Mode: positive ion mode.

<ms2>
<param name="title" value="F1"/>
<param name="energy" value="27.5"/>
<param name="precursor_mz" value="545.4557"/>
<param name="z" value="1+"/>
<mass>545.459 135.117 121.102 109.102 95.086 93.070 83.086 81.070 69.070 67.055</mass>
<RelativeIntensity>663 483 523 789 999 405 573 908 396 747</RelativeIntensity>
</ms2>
Composition C33H62NaO4+; not identified further. Another ion of the same compound would help confirm this. Estimated probability 0.98. Retention time: 19.8 min.

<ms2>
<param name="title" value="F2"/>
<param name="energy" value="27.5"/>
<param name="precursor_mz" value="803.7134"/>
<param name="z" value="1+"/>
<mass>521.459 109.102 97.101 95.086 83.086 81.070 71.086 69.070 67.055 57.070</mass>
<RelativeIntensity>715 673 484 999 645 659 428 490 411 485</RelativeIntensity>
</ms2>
Likely formula C51H94O6 ([M+H]+, ion C51H95O6+). Likely class: Glycerolipids. Estimated probability 0.94. Retention time: 20.1 min.

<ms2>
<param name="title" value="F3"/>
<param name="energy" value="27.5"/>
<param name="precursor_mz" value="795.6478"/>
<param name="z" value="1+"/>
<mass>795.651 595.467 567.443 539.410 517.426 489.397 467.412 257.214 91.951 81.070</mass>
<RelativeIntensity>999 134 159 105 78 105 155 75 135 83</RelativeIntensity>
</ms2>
Ion formula probably C49H88NaO6+. Retention time: 19.3 min.

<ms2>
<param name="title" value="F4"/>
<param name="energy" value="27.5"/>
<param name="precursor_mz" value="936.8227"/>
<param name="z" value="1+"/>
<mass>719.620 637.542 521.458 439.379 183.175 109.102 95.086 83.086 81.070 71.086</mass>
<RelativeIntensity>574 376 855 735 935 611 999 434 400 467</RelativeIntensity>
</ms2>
Peaks explained: 521.458 C33H61O4+, 439.379 C27H51O4+, 183.175 C12H23O+, 95.086 C7H11+. Likely formula C57H106O8 ([M+NH4]+, ion C57H110NO8+). Likely class: Glycerolipids. Estimated probability 0.94. Retention time: 20.1 min.

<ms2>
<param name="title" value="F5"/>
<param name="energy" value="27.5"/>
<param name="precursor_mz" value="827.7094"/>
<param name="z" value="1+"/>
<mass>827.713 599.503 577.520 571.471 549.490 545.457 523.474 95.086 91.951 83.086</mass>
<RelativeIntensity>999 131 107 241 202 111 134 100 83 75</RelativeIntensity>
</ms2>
Likely formula C51H96O6 ([M+Na]+, ion C51H96NaO6+). Likely class: Glycerolipids. Estimated probability 0.93. Retention time: 20.8 min.

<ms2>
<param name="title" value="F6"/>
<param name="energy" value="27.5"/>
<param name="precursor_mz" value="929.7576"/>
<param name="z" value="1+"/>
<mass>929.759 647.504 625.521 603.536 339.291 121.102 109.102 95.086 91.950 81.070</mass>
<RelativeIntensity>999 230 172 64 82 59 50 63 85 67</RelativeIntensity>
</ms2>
Ion formula probably C59H102NaO6+. Retention time: 20.6 min.

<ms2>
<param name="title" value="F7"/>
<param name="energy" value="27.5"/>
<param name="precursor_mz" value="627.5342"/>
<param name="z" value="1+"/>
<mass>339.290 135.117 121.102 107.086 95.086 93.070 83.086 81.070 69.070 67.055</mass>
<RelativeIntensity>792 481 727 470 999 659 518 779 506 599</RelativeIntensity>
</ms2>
Fragment formulas: 339.290 C21H39O3+, 121.102 C9H13+, 95.086 C7H11+, 93.070 C7H9+, 81.070 C6H9+, 67.055 C5H7+. Composition C41H71O4+; not identified further. Likely class: Glycerolipids. Estimated probability 0.98. Retention time: 20.5 min.

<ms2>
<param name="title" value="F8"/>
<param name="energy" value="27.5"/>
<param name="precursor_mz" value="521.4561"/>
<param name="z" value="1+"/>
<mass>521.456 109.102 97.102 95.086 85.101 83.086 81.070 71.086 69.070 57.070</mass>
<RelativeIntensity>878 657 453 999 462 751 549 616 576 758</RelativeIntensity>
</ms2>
Composition C33H61O4+; not identified further. Likely class: Glycerolipids. Estimated probability 1.00. Retention time: 20.5 min.

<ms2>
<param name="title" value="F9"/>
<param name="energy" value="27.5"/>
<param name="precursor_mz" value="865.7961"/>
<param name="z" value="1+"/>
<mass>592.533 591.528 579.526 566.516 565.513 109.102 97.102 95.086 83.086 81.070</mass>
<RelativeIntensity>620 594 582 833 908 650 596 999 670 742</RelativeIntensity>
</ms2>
Composition C53H105N2O6+; not identified further. Another ion of the same compound would help confirm this. Estimated probability 0.98. Retention time: 21.0 min.

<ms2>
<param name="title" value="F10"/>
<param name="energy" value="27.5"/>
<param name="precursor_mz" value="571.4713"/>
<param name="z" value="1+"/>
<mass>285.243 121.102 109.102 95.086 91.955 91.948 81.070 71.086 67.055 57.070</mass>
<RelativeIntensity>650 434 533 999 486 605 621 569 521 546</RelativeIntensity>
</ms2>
Composition C37H63O4+; not identified further. Likely class: Glycerolipids. Estimated probability 0.99. Retention time: 20.1 min.

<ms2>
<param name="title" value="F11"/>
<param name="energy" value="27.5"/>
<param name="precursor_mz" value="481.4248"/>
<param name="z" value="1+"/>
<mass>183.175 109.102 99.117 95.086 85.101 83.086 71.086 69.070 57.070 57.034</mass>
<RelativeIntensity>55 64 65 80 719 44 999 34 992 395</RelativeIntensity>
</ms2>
Ion formula probably C30H57O4+. Retention time: 19.9 min.

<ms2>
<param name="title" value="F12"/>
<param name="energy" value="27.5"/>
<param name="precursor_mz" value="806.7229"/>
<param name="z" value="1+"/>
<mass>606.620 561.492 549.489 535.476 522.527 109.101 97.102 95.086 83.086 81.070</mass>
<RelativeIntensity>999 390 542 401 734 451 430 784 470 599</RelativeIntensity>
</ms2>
Composition C50H96NO6+; not identified further. Likely class: Glycerolipids. Estimated probability 0.98. Retention time: 20.1 min.

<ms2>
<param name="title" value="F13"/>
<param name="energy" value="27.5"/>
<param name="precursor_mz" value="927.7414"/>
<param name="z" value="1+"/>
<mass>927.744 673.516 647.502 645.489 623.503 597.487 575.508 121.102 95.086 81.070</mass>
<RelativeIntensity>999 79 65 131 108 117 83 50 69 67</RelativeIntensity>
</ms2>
Likely formula C59H100O6 ([M+Na]+, ion C59H100NaO6+). Estimated probability 0.92. Retention time: 20.3 min.

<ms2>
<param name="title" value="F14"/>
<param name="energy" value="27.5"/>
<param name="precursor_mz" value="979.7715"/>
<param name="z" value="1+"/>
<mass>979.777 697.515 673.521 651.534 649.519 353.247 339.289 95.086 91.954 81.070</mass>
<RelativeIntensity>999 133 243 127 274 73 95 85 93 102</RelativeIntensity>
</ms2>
Ion formula probably C63H104NaO6+. Retention time: 20.6 min.

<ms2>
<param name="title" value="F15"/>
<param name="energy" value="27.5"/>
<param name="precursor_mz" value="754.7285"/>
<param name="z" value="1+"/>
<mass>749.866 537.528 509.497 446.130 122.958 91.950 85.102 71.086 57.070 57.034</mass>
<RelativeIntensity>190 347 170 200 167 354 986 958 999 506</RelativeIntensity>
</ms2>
Fragment formulas: 537.528 C35H69O3+, 509.497 C33H65O3+, 85.102 C6H13+, 71.086 C5H11+, 57.070 C4H9+, 57.034 C3H5O+. Likely formula C47H92O5 ([M+NH4]+, ion C47H96NO5+). Estimated probability 0.93. Retention time: 21.1 min.

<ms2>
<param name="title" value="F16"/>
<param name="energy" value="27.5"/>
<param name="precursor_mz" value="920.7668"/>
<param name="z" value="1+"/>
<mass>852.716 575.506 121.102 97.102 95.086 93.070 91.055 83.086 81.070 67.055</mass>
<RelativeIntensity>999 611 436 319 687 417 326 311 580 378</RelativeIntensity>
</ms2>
Composition C59H102NO6+; not identified further. Likely class: Glycerolipids. Estimated probability 1.00. Retention time: 20.3 min.

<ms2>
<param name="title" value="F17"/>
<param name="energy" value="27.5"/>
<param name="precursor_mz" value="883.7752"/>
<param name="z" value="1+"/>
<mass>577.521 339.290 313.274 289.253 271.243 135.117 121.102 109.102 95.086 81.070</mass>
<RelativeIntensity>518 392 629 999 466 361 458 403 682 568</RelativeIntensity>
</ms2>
Likely formula C57H102O6 ([M+H]+, ion C57H103O6+). Likely class: Glycerolipids. Estimated probability 0.96. Retention time: 20.9 min.

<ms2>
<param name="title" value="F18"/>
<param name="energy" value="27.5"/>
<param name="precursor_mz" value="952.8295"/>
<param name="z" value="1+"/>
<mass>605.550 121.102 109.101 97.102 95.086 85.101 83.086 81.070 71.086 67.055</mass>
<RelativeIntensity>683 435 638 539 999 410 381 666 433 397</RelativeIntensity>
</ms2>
Composition C61H110NO6+; not identified further. Likely class: Glycerolipids. Estimated probability 1.00. Retention time: 21.3 min.

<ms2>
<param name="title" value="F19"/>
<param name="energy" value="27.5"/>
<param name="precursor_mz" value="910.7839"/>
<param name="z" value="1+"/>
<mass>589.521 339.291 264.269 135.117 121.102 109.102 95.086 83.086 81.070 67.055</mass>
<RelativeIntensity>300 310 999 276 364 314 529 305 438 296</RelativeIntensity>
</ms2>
Composition C58H104NO6+; not identified further. Likely class: Glycerolipids. Estimated probability 0.99. Retention time: 20.5 min.

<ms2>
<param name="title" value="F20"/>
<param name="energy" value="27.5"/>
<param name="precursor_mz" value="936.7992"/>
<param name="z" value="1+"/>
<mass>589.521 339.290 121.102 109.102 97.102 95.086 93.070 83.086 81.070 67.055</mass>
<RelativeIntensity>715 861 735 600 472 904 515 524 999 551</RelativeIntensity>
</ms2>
Composition C60H106NO6+; not identified further. Likely class: Glycerolipids. Estimated probability 0.99. Retention time: 20.6 min.

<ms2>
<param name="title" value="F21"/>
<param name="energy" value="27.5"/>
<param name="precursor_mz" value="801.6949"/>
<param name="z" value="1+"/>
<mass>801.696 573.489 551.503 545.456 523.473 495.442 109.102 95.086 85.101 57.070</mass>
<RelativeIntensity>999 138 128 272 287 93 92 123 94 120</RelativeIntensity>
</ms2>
Likely formula C49H94O6 ([M+Na]+, ion C49H94NaO6+). Likely class: Glycerolipids. Estimated probability 0.92. Retention time: 20.8 min.

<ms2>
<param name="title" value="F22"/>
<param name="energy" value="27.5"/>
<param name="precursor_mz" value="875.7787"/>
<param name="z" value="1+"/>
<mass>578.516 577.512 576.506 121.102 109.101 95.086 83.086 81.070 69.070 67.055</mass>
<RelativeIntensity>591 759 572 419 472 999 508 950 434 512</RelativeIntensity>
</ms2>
Composition C54H103N2O6+; not identified further. Another ion of the same compound would help confirm this. Estimated probability 0.94. Retention time: 20.4 min.

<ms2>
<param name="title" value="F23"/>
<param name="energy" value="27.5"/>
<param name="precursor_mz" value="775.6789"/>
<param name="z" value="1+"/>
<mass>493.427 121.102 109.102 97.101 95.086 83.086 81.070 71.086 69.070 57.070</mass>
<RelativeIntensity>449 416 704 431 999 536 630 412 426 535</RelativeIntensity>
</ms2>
Likely formula C49H90O6 ([M+H]+, ion C49H91O6+). Estimated probability 0.94. Retention time: 19.5 min.

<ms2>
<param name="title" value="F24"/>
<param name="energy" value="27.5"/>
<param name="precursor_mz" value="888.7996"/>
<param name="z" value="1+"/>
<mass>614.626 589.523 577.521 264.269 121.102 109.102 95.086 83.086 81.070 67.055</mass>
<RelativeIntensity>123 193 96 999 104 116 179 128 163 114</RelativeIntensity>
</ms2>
Fragment formulas: 589.523 C38H69O4+, 264.269 C18H34N+, 95.086 C7H11+, 81.070 C6H9+. Composition C56H106NO6+; not identified further. Likely class: Glycerolipids. Estimated probability 0.99. Retention time: 21.2 min.

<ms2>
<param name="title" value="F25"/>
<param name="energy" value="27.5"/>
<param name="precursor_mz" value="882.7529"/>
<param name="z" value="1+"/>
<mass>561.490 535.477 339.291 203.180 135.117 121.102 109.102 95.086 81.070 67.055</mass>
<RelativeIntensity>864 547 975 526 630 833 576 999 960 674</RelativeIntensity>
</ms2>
Composition C56H100NO6+; not identified further. Likely class: Glycerolipids. Estimated probability 0.99. Retention time: 19.9 min.

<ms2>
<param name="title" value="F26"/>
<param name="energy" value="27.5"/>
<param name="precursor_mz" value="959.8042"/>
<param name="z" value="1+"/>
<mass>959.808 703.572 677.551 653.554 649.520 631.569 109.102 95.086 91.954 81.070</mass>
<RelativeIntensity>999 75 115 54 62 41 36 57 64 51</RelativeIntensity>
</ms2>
Ion formula probably C61H108NaO6+. Retention time: 21.3 min.

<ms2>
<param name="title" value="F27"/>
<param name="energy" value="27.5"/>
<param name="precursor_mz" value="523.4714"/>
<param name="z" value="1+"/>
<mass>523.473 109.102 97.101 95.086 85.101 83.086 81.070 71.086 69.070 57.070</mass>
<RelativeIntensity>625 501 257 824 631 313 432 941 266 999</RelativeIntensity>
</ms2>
Composition C33H63O4+; not identified further. Likely class: Glycerolipids. Estimated probability 1.00. Retention time: 21.3 min.

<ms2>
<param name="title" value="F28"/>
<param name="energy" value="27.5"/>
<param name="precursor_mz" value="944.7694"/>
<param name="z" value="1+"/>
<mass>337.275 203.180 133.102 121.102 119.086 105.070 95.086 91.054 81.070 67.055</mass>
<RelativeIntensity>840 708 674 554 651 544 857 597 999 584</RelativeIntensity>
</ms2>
Fragments: 337.275 C21H37O3+, 203.180 C15H23+, 133.102 C10H13+, 119.086 C9H11+, 95.086 C7H11+, 81.070 C6H9+. Ion formula probably C61H102NO6+. Retention time: 19.4 min.

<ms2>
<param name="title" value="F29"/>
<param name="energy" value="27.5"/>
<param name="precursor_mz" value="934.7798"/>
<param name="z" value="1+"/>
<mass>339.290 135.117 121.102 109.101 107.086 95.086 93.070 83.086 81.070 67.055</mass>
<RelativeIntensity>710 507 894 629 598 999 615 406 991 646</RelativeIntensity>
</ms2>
Ion formula probably C60H104NO6+. Estimated probability 0.50. Retention time: 20.2 min.

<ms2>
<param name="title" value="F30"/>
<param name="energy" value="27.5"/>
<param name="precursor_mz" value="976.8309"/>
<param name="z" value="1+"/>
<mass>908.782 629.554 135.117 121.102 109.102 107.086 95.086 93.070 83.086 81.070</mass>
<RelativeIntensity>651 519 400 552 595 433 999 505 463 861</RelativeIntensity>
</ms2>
Fragment formulas: 908.782 C62H102NO3+, 95.086 C7H11+, 81.070 C6H9+. Composition C63H110NO6+; not identified further. Likely class: Glycerolipids. Estimated probability 0.96. Retention time: 21.0 min.

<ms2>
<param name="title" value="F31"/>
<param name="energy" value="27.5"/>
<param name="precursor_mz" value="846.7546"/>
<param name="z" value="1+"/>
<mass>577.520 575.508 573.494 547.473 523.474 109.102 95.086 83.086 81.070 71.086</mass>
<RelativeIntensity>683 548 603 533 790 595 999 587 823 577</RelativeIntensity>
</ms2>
Peaks explained: 95.086 C7H11+, 81.070 C6H9+. Composition C53H100NO6+; not identified further. Likely class: Glycerolipids. Estimated probability 1.00. Retention time: 20.6 min.

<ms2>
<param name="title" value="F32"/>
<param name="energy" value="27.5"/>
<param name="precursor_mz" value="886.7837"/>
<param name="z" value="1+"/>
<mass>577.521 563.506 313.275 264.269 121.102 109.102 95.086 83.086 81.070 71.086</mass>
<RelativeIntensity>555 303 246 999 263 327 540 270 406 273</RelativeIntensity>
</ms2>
Composition C56H104NO6+; not identified further. Likely class: Glycerolipids. Estimated probability 0.97. Retention time: 20.8 min.

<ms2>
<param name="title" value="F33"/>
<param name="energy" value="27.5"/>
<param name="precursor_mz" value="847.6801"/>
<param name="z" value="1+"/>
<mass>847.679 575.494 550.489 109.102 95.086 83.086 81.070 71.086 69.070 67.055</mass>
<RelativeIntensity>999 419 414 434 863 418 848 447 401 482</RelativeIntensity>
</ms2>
Ion formula probably C53H92NaO6+. Retention time: 19.9 min.

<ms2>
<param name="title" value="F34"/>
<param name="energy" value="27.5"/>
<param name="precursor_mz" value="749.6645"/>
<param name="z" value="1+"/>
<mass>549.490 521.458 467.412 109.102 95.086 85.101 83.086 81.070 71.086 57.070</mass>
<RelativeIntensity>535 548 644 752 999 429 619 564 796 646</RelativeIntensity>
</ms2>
Likely formula C47H88O6 ([M+H]+, ion C47H89O6+). Likely class: Glycerolipids. Estimated probability 1.00. Retention time: 19.6 min.

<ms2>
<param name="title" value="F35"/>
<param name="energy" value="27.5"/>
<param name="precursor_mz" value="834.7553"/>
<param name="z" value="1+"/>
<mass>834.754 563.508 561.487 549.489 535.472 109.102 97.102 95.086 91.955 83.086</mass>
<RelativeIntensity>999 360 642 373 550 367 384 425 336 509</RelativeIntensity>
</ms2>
Composition C52H100NO6+; not identified further. Likely class: Glycerolipids. Estimated probability 1.00. Retention time: 20.9 min.

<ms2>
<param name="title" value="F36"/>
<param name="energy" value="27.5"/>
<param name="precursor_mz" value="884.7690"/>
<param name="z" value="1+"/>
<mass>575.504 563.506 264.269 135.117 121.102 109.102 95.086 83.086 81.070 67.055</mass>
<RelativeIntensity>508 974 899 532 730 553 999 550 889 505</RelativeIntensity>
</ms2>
Composition C56H102NO6+; not identified further. Likely class: Glycerolipids. Estimated probability 1.00. Retention time: 20.4 min.

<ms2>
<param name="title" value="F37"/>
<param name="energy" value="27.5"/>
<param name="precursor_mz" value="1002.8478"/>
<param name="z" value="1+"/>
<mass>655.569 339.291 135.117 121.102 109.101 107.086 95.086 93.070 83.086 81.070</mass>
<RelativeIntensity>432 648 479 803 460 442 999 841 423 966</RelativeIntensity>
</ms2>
Fragment formulas: 121.102 C9H13+, 95.086 C7H11+, 93.070 C7H9+, 81.070 C6H9+. Composition C65H112NO6+; not identified further. Likely class: Glycerolipids. Estimated probability 0.99. Retention time: 20.9 min.

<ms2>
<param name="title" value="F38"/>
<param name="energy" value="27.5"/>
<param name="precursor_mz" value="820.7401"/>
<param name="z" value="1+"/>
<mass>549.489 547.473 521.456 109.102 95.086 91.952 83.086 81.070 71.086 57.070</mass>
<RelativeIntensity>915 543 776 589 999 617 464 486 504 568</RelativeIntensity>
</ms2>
Assigned ions: 549.489 C35H65O4+, 521.456 C33H61O4+, 95.086 C7H11+. Composition C51H98NO6+; not identified further. Likely class: Glycerolipids. Estimated probability 0.98. Retention time: 20.9 min.

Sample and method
Sample origin: Mus musculus
Mass spectrometer: Thermo Q Exactive Orbitrap
Study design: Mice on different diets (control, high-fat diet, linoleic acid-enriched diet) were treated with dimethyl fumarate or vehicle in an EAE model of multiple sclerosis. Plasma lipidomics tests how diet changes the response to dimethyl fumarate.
Medium: linoleic acid-enriched diet
Material: blood plasma
Treatment: vehicle
This injection: sample source: Plasma; chromatography: Reversed phase; Thermo Acclaim C30 (150 x 2.1mm,3um)
Project: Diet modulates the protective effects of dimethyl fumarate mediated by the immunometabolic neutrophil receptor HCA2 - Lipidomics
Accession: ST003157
